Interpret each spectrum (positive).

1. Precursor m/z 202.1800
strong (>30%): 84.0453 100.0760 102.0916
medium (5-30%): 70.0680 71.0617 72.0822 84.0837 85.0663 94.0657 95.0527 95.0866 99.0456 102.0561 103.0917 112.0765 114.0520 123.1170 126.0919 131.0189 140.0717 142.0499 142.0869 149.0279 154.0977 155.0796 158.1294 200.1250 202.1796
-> Composition C11H24NO2+; not identified further. It comes off at 21 s.
Fragment ions: m/z 72.0822 C4H10N+ loss of C7H14O2 | m/z 84.0453 C4H6NO+ loss of C7H18O | m/z 85.0663 C5H9O+ loss of C6H15NO | m/z 94.0657 C6H8N+ loss of C5H16O2 | m/z 95.0866 C7H11+ loss of C4H13NO2 | m/z 99.0456 C5H7O2+ loss of C6H17N | m/z 100.0760 C5H10NO+ loss of C6H14O | m/z 102.0561 C4H8NO2+ loss of C7H16 | m/z 102.0916 C5H12NO+ loss of C6H12O | m/z 123.1170 C9H15+ loss of C2H9NO2 | m/z 202.1796 C11H24NO2+ (precursor)

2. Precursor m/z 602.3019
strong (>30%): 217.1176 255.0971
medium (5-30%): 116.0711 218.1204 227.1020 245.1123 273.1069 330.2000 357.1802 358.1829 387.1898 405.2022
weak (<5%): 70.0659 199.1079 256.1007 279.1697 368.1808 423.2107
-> Likely formula C26H43N5O11 ([M+H]+, ion C26H44N5O11+). Likely class: Polypeptides. It comes off at 165 s.
Fragment ions: m/z 70.0659 C4H8N+ | m/z 116.0711 C5H10NO2+ | m/z 199.1079 C9H15N2O3+ | m/z 217.1176 C9H17N2O4+ | m/z 227.1020 C10H15N2O4+ | m/z 255.0971 C11H15N2O5+ | m/z 279.1697 C15H23N2O3+ | m/z 357.1802 C15H25N4O6+

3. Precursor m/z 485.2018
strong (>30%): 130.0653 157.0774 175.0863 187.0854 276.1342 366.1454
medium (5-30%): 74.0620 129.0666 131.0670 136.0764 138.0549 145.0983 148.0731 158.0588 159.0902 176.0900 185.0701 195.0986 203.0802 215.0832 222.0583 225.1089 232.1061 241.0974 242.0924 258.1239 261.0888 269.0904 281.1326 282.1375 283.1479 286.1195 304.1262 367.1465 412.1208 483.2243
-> Likely formula C24H28N4O7 ([M+H]+, ion C24H29N4O7+). It comes off at 175 s.
Fragment ions: m/z 129.0666 C5H9N2O2+ | m/z 130.0653 C9H8N+ | m/z 136.0764 C8H10NO+ | m/z 138.0549 C7H8NO2+ | m/z 145.0983 C6H13N2O2+ | m/z 157.0774 C10H9N2+ | m/z 175.0863 C10H11N2O+ | m/z 185.0701 C11H9N2O+ | m/z 187.0854 C11H11N2O+ | m/z 195.0986 C6H15N2O5+ | m/z 203.0802 C11H11N2O2+ | m/z 215.0832 C12H11N2O2+ | m/z 225.1089 C7H17N2O6+ | m/z 241.0974 C14H13N2O2+ | m/z 242.0924 C13H12N3O2+ | m/z 258.1239 C14H16N3O2+ | m/z 261.0888 C13H13N2O4+ | m/z 276.1342 C14H18N3O3+ | m/z 286.1195 C15H16N3O3+ loss of C9H13NO4 | m/z 366.1454 C20H20N3O4+ loss of C4H9NO3

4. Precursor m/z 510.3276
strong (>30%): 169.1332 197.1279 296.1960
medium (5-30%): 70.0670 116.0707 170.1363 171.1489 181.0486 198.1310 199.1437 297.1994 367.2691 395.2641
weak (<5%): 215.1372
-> Likely formula C25H43N5O6 ([M+H]+, ion C25H44N5O6+). Likely class: Polypeptides. It comes off at 189 s.
Structure candidates for C25H43N5O6 [M+H]+, most likely first: 0.16 CC(C)C(NC(=O)C1CCCN1)C(=O)NC(C(=O)NC(C(=O)N1CCCC1C(=O)O)C(C)C)C(C)C (in silico) | 0.08 CC(C)C(N)C(=O)NC(C(=O)N1CCCC1C(=O)NC(C(=O)N1CCCC1C(=O)O)C(C)C)C(C)C | 0.07 CC(C)C(N)C(=O)NC(C(=O)NC(C(=O)N1CCCC1C(=O)N1CCCC1C(=O)O)C(C)C)C(C)C | 0.69 none of these
Fragment ions: m/z 116.0707 C5H10NO2+ | m/z 169.1332 C9H17N2O+ | m/z 171.1489 C9H19N2O+ | m/z 197.1279 C10H17N2O2+ | m/z 199.1437 C10H19N2O2+ | m/z 367.2691 C19H35N4O3+ loss of C6H9NO3 | m/z 395.2641 C20H35N4O4+ loss of C5H9NO2

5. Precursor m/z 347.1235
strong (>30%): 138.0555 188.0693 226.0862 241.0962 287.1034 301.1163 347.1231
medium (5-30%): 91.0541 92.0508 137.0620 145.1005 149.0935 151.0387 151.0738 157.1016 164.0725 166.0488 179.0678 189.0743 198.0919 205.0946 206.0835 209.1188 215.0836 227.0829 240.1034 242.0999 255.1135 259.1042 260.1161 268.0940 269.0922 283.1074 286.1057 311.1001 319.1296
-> Tentative composition C17H19N2O6+. It comes off at 195 s.
Fragment ions: m/z 91.0541 C7H7+ | m/z 92.0508 C6H6N+ | m/z 138.0555 C7H8NO2+ | m/z 145.1005 C11H13+ | m/z 149.0935 C5H13N2O3+ loss of C12H6O3 | m/z 151.0387 C8H7O3+ loss of C9H12N2O3 | m/z 157.1016 C12H13+ loss of C5H6N2O6 | m/z 166.0488 C8H8NO3+ loss of C9H11NO3 | m/z 179.0678 C5H11N2O5+ loss of C12H8O | m/z 188.0693 C11H10NO2+ loss of C6H9NO4 | m/z 198.0919 C13H12NO+ loss of C4H7NO5 | m/z 215.0836 C12H11N2O2+ loss of C5H8O4 | m/z 226.0862 C14H12NO2+ loss of C3H7NO4 | m/z 227.0829 C13H11N2O2+ loss of C4H8O4 | m/z 240.1034 C15H14NO2+ loss of C2H5NO4 | m/z 241.0962 C14H13N2O2+ loss of C3H6O4 | m/z 255.1135 C15H15N2O2+ loss of C2H4O4 | m/z 269.0922 C15H13N2O3+ loss of C2H6O3 | m/z 283.1074 C16H15N2O3+ loss of CH2O2 + H2O | m/z 286.1057 C16H16NO4+ loss of CH3NO2 | m/z 287.1034 C15H15N2O4+ loss of C2H4O2 | m/z 301.1163 C16H17N2O4+ loss of CH2O2 | m/z 319.1296 C16H19N2O5+ loss of CO | m/z 347.1231 C17H19N2O6+ (precursor)

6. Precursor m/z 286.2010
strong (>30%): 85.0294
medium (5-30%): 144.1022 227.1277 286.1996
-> acylcarnitine; CAR 8:1; C15H27NO4; [M+H]+. It comes off at 225 s.
Fragment ions: m/z 85.0294 C4H5O2+ | m/z 144.1022 C7H14NO2+ loss of C8H14O2 | m/z 227.1277 C12H19O4+ loss of C3H9N | m/z 286.1996 C15H28NO4+ (precursor)

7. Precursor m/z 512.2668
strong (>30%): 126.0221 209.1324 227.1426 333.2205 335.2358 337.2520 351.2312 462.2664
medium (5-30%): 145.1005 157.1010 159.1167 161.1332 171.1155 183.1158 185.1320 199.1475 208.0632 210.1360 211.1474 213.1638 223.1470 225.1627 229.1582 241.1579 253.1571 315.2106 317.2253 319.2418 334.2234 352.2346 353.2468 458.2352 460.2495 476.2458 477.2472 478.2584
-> Composition C26H42NO7S+; not identified further. Likely class: Steroids and steroid derivatives. It comes off at 239 s.
Fragment ions: m/z 126.0221 C2H8NO3S+ | m/z 145.1005 C11H13+ | m/z 157.1010 C12H13+ | m/z 159.1167 C12H15+ | m/z 161.1332 C12H17+ | m/z 183.1158 C14H15+ | m/z 185.1320 C14H17+ | m/z 199.1475 C15H19+ | m/z 208.0632 C7H14NO4S+ | m/z 209.1324 C16H17+ | m/z 211.1474 C16H19+ | m/z 213.1638 C16H21+ | m/z 223.1470 C17H19+ | m/z 225.1627 C17H21+ | m/z 227.1426 C16H19O+ | m/z 229.1582 C16H21O+ | m/z 241.1579 C17H21O+ | m/z 253.1571 C18H21O+ | m/z 315.2106 C24H27+ loss of C2H15NO7S | m/z 317.2253 C24H29+ loss of C2H13NO7S | m/z 319.2418 C24H31+ loss of C2H11NO7S | m/z 333.2205 C24H29O+ loss of C2H13NO6S | m/z 335.2358 C24H31O+ loss of C2H11NO6S | m/z 337.2520 C24H33O+ loss of C2H9NO6S | m/z 351.2312 C24H31O2+ loss of C2H11NO5S | m/z 353.2468 C24H33O2+ loss of C2H9NO5S | m/z 458.2352 C26H36NO4S+ loss of 3 H2O | m/z 476.2458 C26H38NO5S+ loss of 2 H2O

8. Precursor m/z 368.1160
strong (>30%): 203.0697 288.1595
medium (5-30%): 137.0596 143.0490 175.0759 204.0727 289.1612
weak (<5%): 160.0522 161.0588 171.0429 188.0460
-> Likely formula C17H21NO6S ([M+H]+, ion C17H22NO6S+). It comes off at 245 s.
Structure candidates for C17H21NO6S [M+H]+, most likely first: 0.21 COc1cc(C=CC=CC(=O)N2CCCCC2)ccc1OS(=O)(=O)O (in silico) | 0.79 none of these
Fragment ions: m/z 137.0596 C8H9O2+ | m/z 143.0490 C10H7O+ | m/z 161.0588 C10H9O2+ | m/z 171.0429 C11H7O2+ loss of C6H15NO4S | m/z 175.0759 C11H11O2+ loss of C6H11NO4S | m/z 203.0697 C12H11O3+ loss of C5H11NO3S | m/z 288.1595 C17H22NO3+ loss of SO3

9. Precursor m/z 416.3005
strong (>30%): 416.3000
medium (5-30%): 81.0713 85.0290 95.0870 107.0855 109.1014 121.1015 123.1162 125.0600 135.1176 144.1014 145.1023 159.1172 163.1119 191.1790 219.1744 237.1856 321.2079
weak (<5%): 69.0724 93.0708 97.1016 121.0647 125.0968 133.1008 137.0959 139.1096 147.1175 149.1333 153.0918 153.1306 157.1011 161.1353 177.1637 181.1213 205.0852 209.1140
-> [M+H]+ of CAR 15:1;O2, C22H41NO6 (rule-based lipid annotation). The places of the oxygens and of any double bond are not determined. It comes off at 247 s.
Fragment ions: m/z 81.0713 C6H9+ | m/z 85.0290 C4H5O2+ | m/z 93.0708 C7H9+ | m/z 95.0870 C7H11+ | m/z 97.1016 C7H13+ | m/z 107.0855 C8H11+ | m/z 109.1014 C8H13+ | m/z 121.0647 C8H9O+ | m/z 121.1015 C9H13+ | m/z 123.1162 C9H15+ | m/z 125.0600 C7H9O2+ | m/z 125.0968 C8H13O+ | m/z 133.1008 C10H13+ | m/z 135.1176 C10H15+ | m/z 137.0959 C9H13O+ | m/z 144.1014 C7H14NO2+ | m/z 145.1023 C11H13+ | m/z 147.1175 C11H15+ | m/z 149.1333 C11H17+ | m/z 153.0918 C9H13O2+ | m/z 157.1011 C12H13+ | m/z 159.1172 C12H15+ | m/z 163.1119 C11H15O+ | m/z 177.1637 C13H21+ | m/z 181.1213 C11H17O2+ | m/z 191.1790 C14H23+ | m/z 205.0852 C12H13O3+ | m/z 219.1744 C15H23O+ loss of C7H19NO5 | m/z 237.1856 C15H25O2+ loss of C7H17NO4 | m/z 321.2079 C19H29O4+ loss of C3H13NO2 | m/z 416.3000 C22H42NO6+ (precursor)

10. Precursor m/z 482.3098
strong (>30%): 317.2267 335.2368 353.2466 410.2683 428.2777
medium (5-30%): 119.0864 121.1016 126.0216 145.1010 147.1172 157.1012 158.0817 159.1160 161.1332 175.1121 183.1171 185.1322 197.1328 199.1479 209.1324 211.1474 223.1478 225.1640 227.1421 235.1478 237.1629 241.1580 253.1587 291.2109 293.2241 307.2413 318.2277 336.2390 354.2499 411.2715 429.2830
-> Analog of 3alpha,6beta,7beta,12alpha-Tetrahydroxy-5beta-cholan-24-oic Acid (CC(CCC(=O)O)C1CCC2C3C(O)C(O)C4CC(O)CCC4(C)C3CC(O)C12C); mass difference +57.0215, +C2H3NO. That gives C26H43NO7 ([M+H]+). The formula is firmer than the structure. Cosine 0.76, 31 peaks. It comes off at 247 s.
Fragment ions: m/z 119.0864 C9H11+ | m/z 145.1010 C11H13+ | m/z 147.1172 C11H15+ | m/z 157.1012 C12H13+ | m/z 159.1160 C12H15+ | m/z 161.1332 C12H17+ | m/z 175.1121 C12H15O+ | m/z 183.1171 C14H15+ | m/z 185.1322 C14H17+ | m/z 197.1328 C15H17+ | m/z 199.1479 C15H19+ | m/z 209.1324 C16H17+ | m/z 211.1474 C16H19+ | m/z 223.1478 C17H19+ | m/z 225.1640 C17H21+ | m/z 227.1421 C16H19O+ | m/z 235.1478 C18H19+ | m/z 237.1629 C18H21+ | m/z 253.1587 C18H21O+ | m/z 307.2413 C23H31+ loss of C3H13NO7 | m/z 317.2267 C24H29+ loss of C2H15NO7 | m/z 335.2368 C24H31O+ loss of C2H13NO6 | m/z 353.2466 C24H33O2+ loss of C2H11NO5 | m/z 410.2683 C26H36NO3+ loss of H8O4

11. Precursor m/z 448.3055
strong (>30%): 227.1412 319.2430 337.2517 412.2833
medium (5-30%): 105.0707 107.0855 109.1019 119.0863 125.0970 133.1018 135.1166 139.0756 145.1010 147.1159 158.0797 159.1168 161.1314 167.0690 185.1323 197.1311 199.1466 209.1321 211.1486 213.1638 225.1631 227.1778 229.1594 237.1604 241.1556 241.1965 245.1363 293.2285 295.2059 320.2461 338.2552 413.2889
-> [M+H-H2O]+, C26H43NO6, CC(CCC(=O)NCC(=O)O)C1CCC2C3C(O)CC4CC(O)CCC4(C)C3CC(O)C12C, glycocholic acid [level 2]. Class: Steroids and steroid derivatives. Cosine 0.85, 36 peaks. It comes off at 256 s.
Fragment ions: m/z 105.0707 C8H9+ | m/z 119.0863 C9H11+ | m/z 133.1018 C10H13+ | m/z 135.1166 C10H15+ | m/z 145.1010 C11H13+ | m/z 147.1159 C11H15+ | m/z 159.1168 C12H15+ | m/z 161.1314 C12H17+ | m/z 185.1323 C14H17+ | m/z 197.1311 C15H17+ | m/z 199.1466 C15H19+ | m/z 209.1321 C16H17+ | m/z 211.1486 C16H19+ | m/z 213.1638 C16H21+ | m/z 225.1631 C17H21+ | m/z 227.1778 C17H23+ | m/z 229.1594 C16H21O+ | m/z 241.1965 C18H25+ | m/z 319.2430 C24H31+ loss of C2H11NO5 | m/z 337.2517 C24H33O+ loss of C2H9NO4 | m/z 412.2833 C26H38NO3+ loss of 2 H2O

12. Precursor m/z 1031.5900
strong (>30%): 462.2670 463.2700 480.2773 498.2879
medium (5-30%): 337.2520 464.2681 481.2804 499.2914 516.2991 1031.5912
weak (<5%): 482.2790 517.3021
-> Composition C52H91N2O14S2+; not identified further. Likely class: Steroids and steroid derivatives. It comes off at 263 s.

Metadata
Organism: Homo sapiens
Acquired on: maXis
Preparation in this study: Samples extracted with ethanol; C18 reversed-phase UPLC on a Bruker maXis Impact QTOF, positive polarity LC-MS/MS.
Clinical group: healthy late preterm infant
Material: feces
Method: C18 RP-UPLC maXis Impact positive mode
